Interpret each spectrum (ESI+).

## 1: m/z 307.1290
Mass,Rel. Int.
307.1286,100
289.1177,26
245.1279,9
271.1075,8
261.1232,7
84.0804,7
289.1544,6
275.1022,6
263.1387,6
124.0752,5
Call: The ion is C15H19N2O5+. Estimated probability 0.99. RT 2.3 min.
Assigned peaks: 84.0804 = C5H10N+ | 124.0752 = C7H10NO+ | 245.1279 = C14H17N2O2+ (CH2O3 lost) | 261.1232 = C14H17N2O3+ (CH2O2 lost) | 263.1387 = C14H19N2O3+ (CO2 lost) | 271.1075 = C15H15N2O3+ (2 H2O lost) | 275.1022 = C14H15N2O4+ (CH4O lost) | 289.1177 = C15H17N2O4+ (H2O lost) | 307.1286 = C15H19N2O5+ precursor

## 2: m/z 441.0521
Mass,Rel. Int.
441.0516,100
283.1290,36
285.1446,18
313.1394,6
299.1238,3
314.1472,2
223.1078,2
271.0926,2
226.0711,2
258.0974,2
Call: No annotation. RT 2.3 min.

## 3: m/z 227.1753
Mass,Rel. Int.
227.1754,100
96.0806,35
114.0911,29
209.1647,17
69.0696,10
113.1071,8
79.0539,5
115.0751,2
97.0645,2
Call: The ion is C12H23N2O2+. Estimated probability 0.99. RT 2.4 min.
Assigned peaks: 69.0696 = C5H9+ | 79.0539 = C6H7+ | 96.0806 = C6H10N+ | 97.0645 = C6H9O+ | 113.1071 = C6H13N2+ | 114.0911 = C6H12NO+ | 115.0751 = C6H11O2+ | 209.1647 = C12H21N2O+ (H2O lost) | 227.1754 = C12H23N2O2+ precursor

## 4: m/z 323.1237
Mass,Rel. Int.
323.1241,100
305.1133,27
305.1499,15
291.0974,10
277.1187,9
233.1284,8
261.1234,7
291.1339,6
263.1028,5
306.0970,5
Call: The ion is C15H19N2O6+. Estimated probability 0.99. RT 2.4 min.
Assigned peaks: 233.1284 = C13H17N2O2+ (C2H2O4 lost) | 261.1234 = C14H17N2O3+ (CH2O3 lost) | 263.1028 = C13H15N2O4+ (C2H4O2 lost) | 277.1187 = C14H17N2O4+ (CH2O2 lost) | 291.0974 = C14H15N2O5+ (CH4O lost) | 305.1133 = C15H17N2O5+ (H2O lost) | 306.0970 = C15H16NO6+ (NH3 lost) | 323.1241 = C15H19N2O6+ precursor

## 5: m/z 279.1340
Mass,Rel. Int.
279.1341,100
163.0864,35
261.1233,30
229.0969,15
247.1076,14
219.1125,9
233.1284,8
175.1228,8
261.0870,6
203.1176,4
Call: The ion is C14H19N2O4+. Estimated probability 0.99. RT 2.4 min.
Assigned peaks: 163.0864 = C9H11N2O+ | 175.1228 = C11H15N2+ | 203.1176 = C12H15N2O+ (C2H4O3 lost) | 219.1125 = C12H15N2O2+ (C2H4O2 lost) | 229.0969 = C13H13N2O2+ (CH6O2 lost) | 233.1284 = C13H17N2O2+ (CH2O2 lost) | 247.1076 = C13H15N2O3+ (CH4O lost) | 261.1233 = C14H17N2O3+ (H2O lost) | 279.1341 = C14H19N2O4+ precursor

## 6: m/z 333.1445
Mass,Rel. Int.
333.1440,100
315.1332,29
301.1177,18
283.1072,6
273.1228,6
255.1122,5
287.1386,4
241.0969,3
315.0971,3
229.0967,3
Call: The ion is C17H21N2O5+. Estimated probability 0.99. RT 2.4 min.
Assigned peaks: 229.0967 = C13H13N2O2+ | 241.0969 = C14H13N2O2+ (C3H8O3 lost) | 255.1122 = C15H15N2O2+ (C2H6O3 lost) | 273.1228 = C15H17N2O3+ (C2H4O2 lost) | 283.1072 = C16H15N2O3+ (CH6O2 lost) | 287.1386 = C16H19N2O3+ (CH2O2 lost) | 301.1177 = C16H17N2O4+ (CH4O lost) | 315.1332 = C17H19N2O4+ (H2O lost) | 333.1440 = C17H21N2O5+ precursor

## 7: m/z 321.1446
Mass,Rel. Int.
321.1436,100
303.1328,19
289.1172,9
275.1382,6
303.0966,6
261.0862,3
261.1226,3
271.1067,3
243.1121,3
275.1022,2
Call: The ion is C16H21N2O5+. Estimated probability 0.99. RT 2.4 min.
Assigned peaks: 243.1121 = C14H15N2O2+ (C2H6O3 lost) | 261.0862 = C13H13N2O4+ (C3H8O lost) | 261.1226 = C14H17N2O3+ (C2H4O2 lost) | 271.1067 = C15H15N2O3+ (CH6O2 lost) | 275.1022 = C14H15N2O4+ (C2H6O lost) | 275.1382 = C15H19N2O3+ (CH2O2 lost) | 289.1172 = C15H17N2O4+ (CH4O lost) | 303.1328 = C16H19N2O4+ (H2O lost) | 321.1436 = C16H21N2O5+ precursor

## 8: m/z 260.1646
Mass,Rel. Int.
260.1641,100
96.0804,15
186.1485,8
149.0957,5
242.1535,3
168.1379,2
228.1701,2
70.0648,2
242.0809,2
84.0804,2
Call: The ion is C16H22NO2+. Estimated probability 0.99. RT 2.4 min.
Assigned peaks: 70.0648 = C4H8N+ | 84.0804 = C5H10N+ | 96.0804 = C6H10N+ | 149.0957 = C10H13O+ | 168.1379 = C10H18NO+ (C6H4O lost) | 242.1535 = C16H20NO+ (H2O lost) | 260.1641 = C16H22NO2+ precursor

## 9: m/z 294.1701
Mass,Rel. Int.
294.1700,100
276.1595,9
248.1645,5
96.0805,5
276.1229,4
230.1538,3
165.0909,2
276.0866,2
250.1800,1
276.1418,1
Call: The ion is C16H24NO4+. Estimated probability 0.95. RT 2.4 min.
Assigned peaks: 96.0805 = C6H10N+ | 165.0909 = C10H13O2+ | 230.1538 = C15H20NO+ (CH2O2 + H2O lost) | 248.1645 = C15H22NO2+ (CH2O2 lost) | 250.1800 = C15H24NO2+ (CO2 lost) | 276.1595 = C16H22NO3+ (H2O lost) | 294.1700 = C16H24NO4+ precursor

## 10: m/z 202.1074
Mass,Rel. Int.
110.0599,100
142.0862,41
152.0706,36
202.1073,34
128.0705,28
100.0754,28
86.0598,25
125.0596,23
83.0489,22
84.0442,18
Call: The ion is C9H16NO4+. Estimated probability 1.00. RT 2.4 min.
Assigned peaks: 83.0489 = C5H7O+ | 84.0442 = C4H6NO+ | 86.0598 = C4H8NO+ | 100.0754 = C5H10NO+ | 110.0599 = C6H8NO+ (C3H8O3 lost) | 125.0596 = C7H9O2+ (C2H7NO2 lost) | 128.0705 = C6H10NO2+ (C3H6O2 lost) | 142.0862 = C7H12NO2+ (C2H4O2 lost) | 152.0706 = C8H10NO2+ (CH6O2 lost) | 202.1073 = C9H16NO4+ precursor

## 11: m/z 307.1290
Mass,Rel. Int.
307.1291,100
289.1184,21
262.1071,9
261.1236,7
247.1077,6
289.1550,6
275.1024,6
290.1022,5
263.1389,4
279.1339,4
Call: The ion is C15H19N2O5+. Estimated probability 1.00. RT 2.5 min.
Assigned peaks: 247.1077 = C13H15N2O3+ (C2H4O2 lost) | 261.1236 = C14H17N2O3+ (CH2O2 lost) | 262.1071 = C14H16NO4+ (CH3NO lost) | 263.1389 = C14H19N2O3+ (CO2 lost) | 275.1024 = C14H15N2O4+ (CH4O lost) | 279.1339 = C14H19N2O4+ (CO lost) | 289.1184 = C15H17N2O4+ (H2O lost) | 290.1022 = C15H16NO5+ (NH3 lost) | 307.1291 = C15H19N2O5+ precursor

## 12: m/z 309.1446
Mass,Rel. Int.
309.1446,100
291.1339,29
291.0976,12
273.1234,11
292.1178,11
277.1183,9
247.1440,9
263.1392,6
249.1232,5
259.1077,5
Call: The ion is C15H21N2O5+. Estimated probability 1.00. RT 2.5 min.
Assigned peaks: 247.1440 = C14H19N2O2+ (CH2O3 lost) | 249.1232 = C13H17N2O3+ (C2H4O2 lost) | 259.1077 = C14H15N2O3+ (CH6O2 lost) | 263.1392 = C14H19N2O3+ (CH2O2 lost) | 273.1234 = C15H17N2O3+ (2 H2O lost) | 277.1183 = C14H17N2O4+ (CH4O lost) | 291.1339 = C15H19N2O4+ (H2O lost) | 292.1178 = C15H18NO5+ (NH3 lost) | 309.1446 = C15H21N2O5+ precursor

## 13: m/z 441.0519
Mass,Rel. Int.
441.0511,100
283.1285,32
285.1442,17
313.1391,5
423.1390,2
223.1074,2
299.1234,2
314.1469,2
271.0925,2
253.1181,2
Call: No confident match or formula. RT 2.5 min.

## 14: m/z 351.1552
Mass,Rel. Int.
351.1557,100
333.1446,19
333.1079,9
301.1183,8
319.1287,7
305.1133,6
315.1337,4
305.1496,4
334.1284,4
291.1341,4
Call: The ion is C17H23N2O6+. Estimated probability 0.99. RT 2.5 min.
Assigned peaks: 291.1341 = C15H19N2O4+ (C2H4O2 lost) | 301.1183 = C16H17N2O4+ (CH6O2 lost) | 305.1133 = C15H17N2O5+ (C2H6O lost) | 305.1496 = C16H21N2O4+ (CH2O2 lost) | 315.1337 = C17H19N2O4+ (2 H2O lost) | 319.1287 = C16H19N2O5+ (CH4O lost) | 333.1446 = C17H21N2O5+ (H2O lost) | 334.1284 = C17H20NO6+ (NH3 lost) | 351.1557 = C17H23N2O6+ precursor

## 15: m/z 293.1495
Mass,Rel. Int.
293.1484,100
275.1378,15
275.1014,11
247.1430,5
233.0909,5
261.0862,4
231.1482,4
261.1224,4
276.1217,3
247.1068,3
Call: The ion is C15H21N2O4+. Estimated probability 0.98. RT 2.5 min.
Assigned peaks: 231.1482 = C14H19N2O+ (CH2O3 lost) | 233.0909 = C12H13N2O3+ (C3H8O lost) | 247.1068 = C13H15N2O3+ (C2H6O lost) | 247.1430 = C14H19N2O2+ (CH2O2 lost) | 261.1224 = C14H17N2O3+ (CH4O lost) | 275.1378 = C15H19N2O3+ (H2O lost) | 276.1217 = C15H18NO4+ (NH3 lost) | 293.1484 = C15H21N2O4+ precursor

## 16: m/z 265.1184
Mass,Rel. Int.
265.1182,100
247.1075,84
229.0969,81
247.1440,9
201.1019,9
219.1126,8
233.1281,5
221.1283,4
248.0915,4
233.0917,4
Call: The ion is C13H17N2O4+. Possibly formed in the source. Estimated probability 1.00. RT 2.5 min.
Assigned peaks: 201.1019 = C12H13N2O+ (CH2O2 + H2O lost) | 219.1126 = C12H15N2O2+ (CH2O2 lost) | 221.1283 = C12H17N2O2+ (CO2 lost) | 229.0969 = C13H13N2O2+ (2 H2O lost) | 233.0917 = C12H13N2O3+ (CH4O lost) | 247.1075 = C13H15N2O3+ (H2O lost) | 248.0915 = C13H14NO4+ (NH3 lost) | 265.1182 = C13H17N2O4+ precursor

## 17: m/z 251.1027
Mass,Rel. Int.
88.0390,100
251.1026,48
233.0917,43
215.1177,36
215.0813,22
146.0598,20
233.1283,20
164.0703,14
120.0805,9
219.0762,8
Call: The ion is C12H15N2O4+. Estimated probability 0.99. RT 2.5 min.
Assigned peaks: 88.0390 = C3H6NO2+ | 120.0805 = C8H10N+ | 146.0598 = C9H8NO+ | 164.0703 = C9H10NO2+ (C3H5NO2 lost) | 215.0813 = C12H11N2O2+ (2 H2O lost) | 219.0762 = C11H11N2O3+ (CH4O lost) | 233.0917 = C12H13N2O3+ (H2O lost) | 251.1026 = C12H15N2O4+ precursor

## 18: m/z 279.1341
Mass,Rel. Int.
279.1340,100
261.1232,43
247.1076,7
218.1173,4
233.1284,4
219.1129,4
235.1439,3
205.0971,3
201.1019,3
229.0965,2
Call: The ion is C14H19N2O4+. Estimated probability 0.95. RT 2.5 min.
Assigned peaks: 201.1019 = C12H13N2O+ (C2H6O3 lost) | 205.0971 = C11H13N2O2+ (C3H6O2 lost) | 218.1173 = C13H16NO2+ (CH3NO2 lost) | 219.1129 = C12H15N2O2+ (C2H4O2 lost) | 229.0965 = C13H13N2O2+ (CH6O2 lost) | 233.1284 = C13H17N2O2+ (CH2O2 lost) | 235.1439 = C13H19N2O2+ (CO2 lost) | 247.1076 = C13H15N2O3+ (CH4O lost) | 261.1232 = C14H17N2O3+ (H2O lost) | 279.1340 = C14H19N2O4+ precursor

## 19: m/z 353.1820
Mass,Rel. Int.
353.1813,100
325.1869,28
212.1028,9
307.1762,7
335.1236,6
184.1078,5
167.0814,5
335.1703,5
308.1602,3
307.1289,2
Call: The ion is C16H25N4O5+. Estimated probability 1.00. RT 2.5 min.
Assigned peaks: 167.0814 = C8H11N2O2+ | 184.1078 = C8H14N3O2+ | 212.1028 = C9H14N3O3+ | 307.1289 = C15H19N2O5+ (CH6N2 lost) | 307.1762 = C15H23N4O3+ (CH2O2 lost) | 308.1602 = C15H22N3O4+ (CH3NO lost) | 325.1869 = C15H25N4O4+ (CO lost) | 335.1703 = C16H23N4O4+ (H2O lost) | 353.1813 = C16H25N4O5+ precursor

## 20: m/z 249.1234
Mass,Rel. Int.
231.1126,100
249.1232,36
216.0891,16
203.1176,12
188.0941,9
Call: The ion is C13H17N2O3+. Estimated probability 1.00. RT 2.5 min.
Assigned peaks: 203.1176 = C12H15N2O+ (CH2O2 lost) | 216.0891 = C12H12N2O2+• | 231.1126 = C13H15N2O2+ (H2O lost) | 249.1232 = C13H17N2O3+ precursor

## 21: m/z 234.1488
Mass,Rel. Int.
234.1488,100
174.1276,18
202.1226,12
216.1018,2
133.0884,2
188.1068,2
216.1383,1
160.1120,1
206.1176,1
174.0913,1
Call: The ion is C14H20NO2+. Estimated probability 1.00. RT 2.5 min.
Assigned peaks: 160.1120 = C11H14N+ (C3H6O2 lost) | 174.0913 = C11H12NO+ (C3H8O lost) | 174.1276 = C12H16N+ (C2H4O2 lost) | 188.1068 = C12H14NO+ (C2H6O lost) | 202.1226 = C13H16NO+ (CH4O lost) | 206.1176 = C12H16NO2+ (C2H4 lost) | 216.1383 = C14H18NO+ (H2O lost) | 234.1488 = C14H20NO2+ precursor

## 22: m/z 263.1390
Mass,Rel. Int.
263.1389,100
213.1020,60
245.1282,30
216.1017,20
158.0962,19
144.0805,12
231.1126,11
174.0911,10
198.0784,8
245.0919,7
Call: The ion is C14H19N2O3+. Estimated probability 1.00. RT 2.5 min.
Assigned peaks: 144.0805 = C10H10N+ | 158.0962 = C11H12N+ | 174.0911 = C11H12NO+ (C3H7NO2 lost) | 198.0784 = C12H10N2O+• | 213.1020 = C13H13N2O+ (CH6O2 lost) | 216.1017 = C13H14NO2+ (CH5NO lost) | 231.1126 = C13H15N2O2+ (CH4O lost) | 245.1282 = C14H17N2O2+ (H2O lost) | 263.1389 = C14H19N2O3+ precursor

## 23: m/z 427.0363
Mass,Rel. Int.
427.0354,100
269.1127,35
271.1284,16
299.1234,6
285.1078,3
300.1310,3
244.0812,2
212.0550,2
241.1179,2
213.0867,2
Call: Not annotated. RT 2.5 min.

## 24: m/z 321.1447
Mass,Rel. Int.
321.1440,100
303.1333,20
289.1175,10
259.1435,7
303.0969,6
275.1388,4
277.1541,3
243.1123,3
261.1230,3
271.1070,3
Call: The ion is C16H21N2O5+. Estimated probability 1.00. RT 2.5 min.
Assigned peaks: 243.1123 = C14H15N2O2+ (C2H6O3 lost) | 259.1435 = C15H19N2O2+ (CH2O3 lost) | 261.1230 = C14H17N2O3+ (C2H4O2 lost) | 271.1070 = C15H15N2O3+ (CH6O2 lost) | 275.1388 = C15H19N2O3+ (CH2O2 lost) | 277.1541 = C15H21N2O3+ (CO2 lost) | 289.1175 = C15H17N2O4+ (CH4O lost) | 303.1333 = C16H19N2O4+ (H2O lost) | 321.1440 = C16H21N2O5+ precursor

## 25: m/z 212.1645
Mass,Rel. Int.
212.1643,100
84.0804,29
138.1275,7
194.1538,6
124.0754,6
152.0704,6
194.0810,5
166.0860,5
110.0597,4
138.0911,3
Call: The ion is C12H22NO2+. Estimated probability 0.99. RT 2.6 min.
Assigned peaks: 84.0804 = C5H10N+ | 110.0597 = C6H8NO+ | 124.0754 = C7H10NO+ (C5H12O lost) | 138.0911 = C8H12NO+ (C4H10O lost) | 138.1275 = C9H16N+ (C3H6O2 lost) | 194.1538 = C12H20NO+ (H2O lost) | 212.1643 = C12H22NO2+ precursor

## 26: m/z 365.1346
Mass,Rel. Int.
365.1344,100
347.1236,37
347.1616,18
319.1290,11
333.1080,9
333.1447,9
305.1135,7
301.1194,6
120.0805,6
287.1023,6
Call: The ion is C17H21N2O7+. Estimated probability 0.91. RT 2.6 min.
Assigned peaks: 120.0805 = C8H10N+ | 287.1023 = C15H15N2O4+ (C2H6O3 lost) | 305.1135 = C15H17N2O5+ (C2H4O2 lost) | 319.1290 = C16H19N2O5+ (CH2O2 lost) | 333.1080 = C16H17N2O6+ (CH4O lost) | 347.1236 = C17H19N2O6+ (H2O lost) | 365.1344 = C17H21N2O7+ precursor

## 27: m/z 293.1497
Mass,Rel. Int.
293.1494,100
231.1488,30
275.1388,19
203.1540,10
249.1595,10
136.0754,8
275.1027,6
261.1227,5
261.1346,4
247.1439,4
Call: Likely formula C15H20N2O4 ([M+H]+, ion C15H21N2O4+). Estimated probability 0.82. RT 2.6 min.
Assigned peaks: 136.0754 = C8H10NO+ | 203.1540 = C13H19N2+ (C2H2O4 lost) | 231.1488 = C14H19N2O+ (CH2O3 lost) | 247.1439 = C14H19N2O2+ (CH2O2 lost) | 249.1595 = C14H21N2O2+ (CO2 lost) | 261.1227 = C14H17N2O3+ (CH4O lost) | 275.1388 = C15H19N2O3+ (H2O lost) | 293.1494 = C15H21N2O4+ precursor

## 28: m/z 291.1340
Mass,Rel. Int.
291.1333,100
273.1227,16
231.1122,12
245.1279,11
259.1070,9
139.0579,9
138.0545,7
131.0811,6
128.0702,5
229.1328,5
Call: The ion is C15H19N2O4+. Estimated probability 0.98. RT 2.6 min.
Assigned peaks: 128.0702 = C6H10NO2+ | 131.0811 = C5H11N2O2+ | 138.0545 = C7H8NO2+ | 229.1328 = C14H17N2O+ (CH2O3 lost) | 231.1122 = C13H15N2O2+ (C2H4O2 lost) | 245.1279 = C14H17N2O2+ (CH2O2 lost) | 259.1070 = C14H15N2O3+ (CH4O lost) | 273.1227 = C15H17N2O3+ (H2O lost) | 291.1333 = C15H19N2O4+ precursor

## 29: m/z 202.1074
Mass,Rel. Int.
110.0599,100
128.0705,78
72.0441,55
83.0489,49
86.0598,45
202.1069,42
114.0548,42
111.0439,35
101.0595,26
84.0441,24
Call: The ion is C9H16NO4+. Estimated probability 1.00. RT 2.6 min.
Assigned peaks: 72.0441 = C3H6NO+ | 83.0489 = C5H7O+ | 84.0441 = C4H6NO+ | 86.0598 = C4H8NO+ | 101.0595 = C5H9O2+ | 110.0599 = C6H8NO+ (C3H8O3 lost) | 111.0439 = C6H7O2+ (C3H9NO2 lost) | 114.0548 = C5H8NO2+ (C4H8O2 lost) | 128.0705 = C6H10NO2+ (C3H6O2 lost) | 202.1069 = C9H16NO4+ precursor

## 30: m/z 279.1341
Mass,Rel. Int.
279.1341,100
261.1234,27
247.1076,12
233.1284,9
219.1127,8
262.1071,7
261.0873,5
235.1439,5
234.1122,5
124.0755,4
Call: Best ion formula, uncertain: C14H19N2O4+. Estimated probability 0.90. RT 2.6 min.
Assigned peaks: 124.0755 = C7H10NO+ | 219.1127 = C12H15N2O2+ (C2H4O2 lost) | 233.1284 = C13H17N2O2+ (CH2O2 lost) | 234.1122 = C13H16NO3+ (CH3NO lost) | 235.1439 = C13H19N2O2+ (CO2 lost) | 247.1076 = C13H15N2O3+ (CH4O lost) | 261.1234 = C14H17N2O3+ (H2O lost) | 262.1071 = C14H16NO4+ (NH3 lost) | 279.1341 = C14H19N2O4+ precursor

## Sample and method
Acquired on: Orbitrap Fusion Lumos
Study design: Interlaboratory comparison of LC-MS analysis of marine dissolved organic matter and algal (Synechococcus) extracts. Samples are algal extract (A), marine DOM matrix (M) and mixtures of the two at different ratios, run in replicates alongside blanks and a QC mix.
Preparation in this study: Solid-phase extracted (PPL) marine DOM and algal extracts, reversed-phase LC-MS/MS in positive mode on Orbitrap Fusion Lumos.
This injection: material: marine dissolved organic matter; method: positive mode, MS2, Orbitrap Fusion Lumos
Dataset: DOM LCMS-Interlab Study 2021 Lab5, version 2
